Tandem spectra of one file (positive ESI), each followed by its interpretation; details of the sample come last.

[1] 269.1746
- strong [above 30% of base peak]: 181.0858 [C10H13O3+ (C5H12O lost)],213.1119 [C11H17O4+ (C4H8 lost)]
- medium [5-30%]: 57.0696 [C4H9+],125.0232 [C6H5O3+ (C9H20O lost)],153.0910 [C9H13O2+ (C6H12O2 lost)],157.0495 [C7H9O4+ (C8H16 lost)]
- weak [below 5%]: 167.1430
Which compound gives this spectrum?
Composition C15H25O4+; not identified further. Retention 17.6 min.

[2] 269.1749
- strong [above 30% of base peak]: 181.0858 [C10H13O3+ (C5H12O lost)],213.1119 [C11H17O4+ (C4H8 lost)]
- medium [5-30%]: 57.0696 [C4H9+],125.0232 [C6H5O3+ (C9H20O lost)],153.0910 [C9H13O2+ (C6H12O2 lost)],157.0495 [C7H9O4+ (C8H16 lost)]
- weak [below 5%]: 167.1429,182.0892
What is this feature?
C15H25O4+; most likely C15H24O4 as [M+H]+. No structure assigned. Retention 17.7 min.

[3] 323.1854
- strong [above 30% of base peak]: 115.0388 [C5H7O3+],177.0909 [C11H13O2+ (C7H14O3 lost)],205.0858 [C12H13O3+ (C6H14O2 lost)],235.0964 [C13H15O4+ (C5H12O lost)],305.1745 [C18H25O4+ (H2O lost)],323.1850 [C18H27O5+ (precursor)]
- medium [5-30%]: 57.0702 [C4H9+],83.0853 [C6H11+],87.0438 [C4H7O2+],126.0913,149.0960 [C10H13O+ (C8H14O4 lost)],151.0389 [C8H7O3+ (C10H20O2 lost)],159.0804 [C11H11O+ (C7H16O4 lost)],178.0943,189.0910 [C12H13O2+ (C6H14O3 lost)],206.0892,207.1015 [C12H15O3+ (C6H12O2 lost)],208.1694,217.0856,236.0998,237.1119 [C13H17O4+ (C5H10O lost)],267.1225 [C14H19O5+ (C4H8 lost)],291.1588 [C17H23O4+ (CH4O lost)],306.1780
- weak [below 5%]: 107.0853 [C8H11+],116.0421,179.0339 [C9H7O4+ (C9H20O lost)],187.0752,208.1045,219.1012 [C13H15O3+ (C5H12O2 lost)],249.1117,263.1639 [C16H23O3+ (C2H4O2 lost)],268.1257,273.1483,287.1636,292.1622
Best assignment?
Composition C18H27O5+; not identified further. Retention 17.7 min.

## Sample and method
Source: Ostreopsis
Instrument: LTQ Orbitrap Elite
This injection: extract: PPL solid phase extraction at pH 2; material: culture supernatant
Dataset: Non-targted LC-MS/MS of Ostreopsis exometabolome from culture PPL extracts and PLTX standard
